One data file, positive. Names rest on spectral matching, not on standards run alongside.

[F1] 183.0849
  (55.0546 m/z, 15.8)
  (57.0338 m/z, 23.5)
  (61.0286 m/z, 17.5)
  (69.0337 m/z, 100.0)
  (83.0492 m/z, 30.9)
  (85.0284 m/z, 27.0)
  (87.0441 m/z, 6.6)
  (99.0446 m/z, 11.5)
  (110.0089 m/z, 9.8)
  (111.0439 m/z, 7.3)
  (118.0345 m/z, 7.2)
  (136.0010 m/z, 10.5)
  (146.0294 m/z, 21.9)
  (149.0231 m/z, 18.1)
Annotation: Formula C6H14O6, ion [M+H]+. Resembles Mannitol (OCC(O)C(O)C(O)C(O)CO) but not peak for peak; possibly an isomer. It comes off at 0.8 min.
Fragment ions: 55.0546 C4H7+; 57.0338 C3H5O+; 61.0286 C2H5O2+; 69.0337 C4H5O+; 83.0492 C5H7O+; 85.0284 C4H5O2+ (loss of C2H10O4); 87.0441 C4H7O2+ (loss of C2H8O4); 99.0446 C5H7O2+ (loss of CH8O4); 111.0439 C6H7O2+ (loss of H8O4)

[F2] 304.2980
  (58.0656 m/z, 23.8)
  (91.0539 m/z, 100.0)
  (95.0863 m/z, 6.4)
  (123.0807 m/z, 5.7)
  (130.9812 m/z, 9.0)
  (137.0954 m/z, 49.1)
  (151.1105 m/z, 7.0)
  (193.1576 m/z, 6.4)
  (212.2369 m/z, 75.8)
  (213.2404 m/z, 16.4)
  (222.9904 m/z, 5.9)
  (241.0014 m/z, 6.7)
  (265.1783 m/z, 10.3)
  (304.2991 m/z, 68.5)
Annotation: Composition C21H38N+; not identified further. Estimated probability 1.00. It comes off at 8.1 min.
Fragment ions: 58.0656 C3H8N+; 91.0539 C7H7+; 95.0863 C7H11+; 212.2369 C14H30N+ (loss of C7H8); 304.2991 C21H38N+ precursor

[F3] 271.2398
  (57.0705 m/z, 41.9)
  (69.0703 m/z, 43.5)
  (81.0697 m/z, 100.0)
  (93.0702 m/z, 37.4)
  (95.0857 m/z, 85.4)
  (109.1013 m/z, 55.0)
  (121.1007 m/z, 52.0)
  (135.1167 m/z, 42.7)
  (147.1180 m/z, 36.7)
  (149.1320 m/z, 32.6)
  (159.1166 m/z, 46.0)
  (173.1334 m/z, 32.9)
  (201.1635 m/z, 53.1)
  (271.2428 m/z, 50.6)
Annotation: Composition C20H31+; not identified further. Estimated probability 1.00. It comes off at 8.4 min.
Fragment ions: 57.0705 C4H9+; 69.0703 C5H9+; 81.0697 C6H9+; 93.0702 C7H9+; 95.0857 C7H11+; 109.1013 C8H13+; 121.1007 C9H13+; 135.1167 C10H15+; 149.1320 C11H17+; 159.1166 C12H15+; 173.1334 C13H17+ (loss of C7H14); 201.1635 C15H21+ (loss of C5H10); 271.2428 C20H31+ precursor

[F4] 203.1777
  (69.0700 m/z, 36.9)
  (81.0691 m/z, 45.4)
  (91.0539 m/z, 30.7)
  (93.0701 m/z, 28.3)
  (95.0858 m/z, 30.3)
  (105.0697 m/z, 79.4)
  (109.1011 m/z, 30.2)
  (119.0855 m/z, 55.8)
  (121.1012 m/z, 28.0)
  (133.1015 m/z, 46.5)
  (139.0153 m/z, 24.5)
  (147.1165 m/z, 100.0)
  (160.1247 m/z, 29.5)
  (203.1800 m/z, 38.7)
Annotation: Composition C15H23+; not identified further. Estimated probability 1.00. It comes off at 8.5 min.
Fragment ions: 69.0700 C5H9+; 81.0691 C6H9+; 91.0539 C7H7+; 93.0701 C7H9+; 95.0858 C7H11+; 105.0697 C8H9+ (loss of C7H14); 109.1011 C8H13+ (loss of C7H10); 119.0855 C9H11+ (loss of C6H12); 121.1012 C9H13+ (loss of C6H10); 133.1015 C10H13+ (loss of C5H10); 147.1165 C11H15+ (loss of C4H8); 160.1247 C12H16+•; 203.1800 C15H23+ precursor

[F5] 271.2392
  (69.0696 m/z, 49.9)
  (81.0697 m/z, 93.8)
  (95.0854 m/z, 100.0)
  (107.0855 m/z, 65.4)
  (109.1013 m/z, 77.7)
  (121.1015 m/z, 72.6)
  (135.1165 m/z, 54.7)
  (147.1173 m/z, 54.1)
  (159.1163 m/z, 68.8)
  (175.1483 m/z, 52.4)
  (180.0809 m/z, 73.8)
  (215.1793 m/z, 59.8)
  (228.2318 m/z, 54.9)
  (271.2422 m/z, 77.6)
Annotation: Composition C20H31+; not identified further. Estimated probability 1.00. It comes off at 9.0 min.
Fragment ions: 69.0696 C5H9+; 81.0697 C6H9+; 95.0854 C7H11+; 107.0855 C8H11+; 109.1013 C8H13+; 121.1015 C9H13+; 135.1165 C10H15+; 147.1173 C11H15+; 159.1163 C12H15+; 175.1483 C13H19+ (loss of C7H12); 215.1793 C16H23+ (loss of C4H8); 271.2422 C20H31+ precursor

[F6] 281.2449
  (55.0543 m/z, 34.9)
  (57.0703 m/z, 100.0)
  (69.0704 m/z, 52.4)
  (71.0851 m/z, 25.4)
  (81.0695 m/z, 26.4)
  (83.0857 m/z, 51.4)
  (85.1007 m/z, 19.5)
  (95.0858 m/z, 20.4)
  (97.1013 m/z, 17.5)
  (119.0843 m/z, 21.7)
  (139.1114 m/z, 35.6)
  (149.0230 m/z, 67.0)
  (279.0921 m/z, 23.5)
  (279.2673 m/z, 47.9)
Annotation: Composition C18H33O2+; not identified further. Estimated probability 0.99. It comes off at 9.9 min.
Fragment ions: 55.0543 C4H7+; 57.0703 C4H9+; 69.0704 C5H9+; 71.0851 C5H11+; 81.0695 C6H9+; 83.0857 C6H11+; 85.1007 C6H13+; 95.0858 C7H11+; 97.1013 C7H13+; 139.1114 C9H15O+

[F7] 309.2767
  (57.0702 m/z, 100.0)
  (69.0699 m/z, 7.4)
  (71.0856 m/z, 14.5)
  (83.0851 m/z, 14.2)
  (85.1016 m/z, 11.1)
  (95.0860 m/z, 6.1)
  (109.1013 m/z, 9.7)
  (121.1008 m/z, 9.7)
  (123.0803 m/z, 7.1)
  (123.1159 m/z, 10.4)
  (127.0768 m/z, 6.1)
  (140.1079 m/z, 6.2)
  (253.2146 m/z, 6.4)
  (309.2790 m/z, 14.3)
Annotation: Ion C20H37O2+, likely [M+H]+ of C20H36O2; structure open. Estimated probability 0.78. It comes off at 10.0 min.
Fragment ions: 57.0702 C4H9+; 69.0699 C5H9+; 71.0856 C5H11+; 83.0851 C6H11+; 85.1016 C6H13+; 95.0860 C7H11+; 109.1013 C8H13+; 121.1008 C9H13+; 123.0803 C8H11O+; 123.1159 C9H15+; 309.2790 C20H37O2+ precursor

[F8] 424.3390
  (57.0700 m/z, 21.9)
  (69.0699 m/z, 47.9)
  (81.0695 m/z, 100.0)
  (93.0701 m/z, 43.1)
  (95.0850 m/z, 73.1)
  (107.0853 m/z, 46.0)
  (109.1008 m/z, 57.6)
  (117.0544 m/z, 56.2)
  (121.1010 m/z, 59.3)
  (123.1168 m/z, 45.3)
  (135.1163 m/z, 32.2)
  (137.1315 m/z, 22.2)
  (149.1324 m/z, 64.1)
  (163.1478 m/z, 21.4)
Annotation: Ion C25H46NO4+, likely [M+NH4]+ of C25H42O4; structure open. Estimated probability 0.95. It comes off at 10.1 min.
Fragment ions: 57.0700 C4H9+; 69.0699 C5H9+; 81.0695 C6H9+; 93.0701 C7H9+; 95.0850 C7H11+; 107.0853 C8H11+; 109.1008 C8H13+; 117.0544 C5H9O3+; 121.1010 C9H13+; 123.1168 C9H15+; 135.1163 C10H15+; 137.1315 C10H17+; 149.1324 C11H17+; 163.1478 C12H19+

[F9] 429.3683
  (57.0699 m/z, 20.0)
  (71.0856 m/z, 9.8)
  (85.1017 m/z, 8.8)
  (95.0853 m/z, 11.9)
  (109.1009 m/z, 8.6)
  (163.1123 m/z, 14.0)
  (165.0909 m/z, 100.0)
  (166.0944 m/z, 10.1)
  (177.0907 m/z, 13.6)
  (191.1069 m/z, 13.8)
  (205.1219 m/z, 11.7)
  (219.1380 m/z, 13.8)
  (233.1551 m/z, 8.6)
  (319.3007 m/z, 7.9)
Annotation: Composition C29H49O2+; not identified further. Estimated probability 0.99. It comes off at 11.6 min.
Fragment ions: 57.0699 C4H9+; 71.0856 C5H11+; 85.1017 C6H13+; 95.0853 C7H11+; 109.1009 C8H13+; 163.1123 C11H15O+; 165.0909 C10H13O2+; 177.0907 C11H13O2+; 191.1069 C12H15O2+; 205.1219 C13H17O2+; 219.1380 C14H19O2+; 319.3007 C22H39O+

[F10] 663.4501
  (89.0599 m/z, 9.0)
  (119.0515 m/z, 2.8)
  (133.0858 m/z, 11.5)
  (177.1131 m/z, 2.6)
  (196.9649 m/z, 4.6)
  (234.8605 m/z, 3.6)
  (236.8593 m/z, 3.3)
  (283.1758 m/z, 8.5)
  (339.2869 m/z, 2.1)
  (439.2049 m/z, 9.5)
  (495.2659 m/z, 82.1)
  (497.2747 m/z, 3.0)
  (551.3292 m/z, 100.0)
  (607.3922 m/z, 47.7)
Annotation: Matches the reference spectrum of Tris(2,4-di-tert-butylphenyl)phosphate. Formula C42H63O4P, ion [M+H]+, structure c1(C(C)(C)C)cc(C(C)(C)C)ccc1OP(=O)(Oc1ccc(C(C)(C)C)cc1C(C)(C)C)Oc1ccc(C(C)(C)C)cc1C(C)(C)C. It comes off at 11.9 min.
Fragment ions: 439.2049 C26H32O4P+; 495.2659 C30H40O4P+; 551.3292 C34H48O4P+; 607.3922 C38H56O4P+ (loss of C4H8)

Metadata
Sample origin: Taonia atomaria
Instrument: LCMS-qTOF
Preparation in this study: Algal surface extracted for 5 seconds with methanol; analysed by LC-qTOF mass spectrometry.
Material: algal surface extract
Extract: methanol, 5 s surface rinse
Dataset: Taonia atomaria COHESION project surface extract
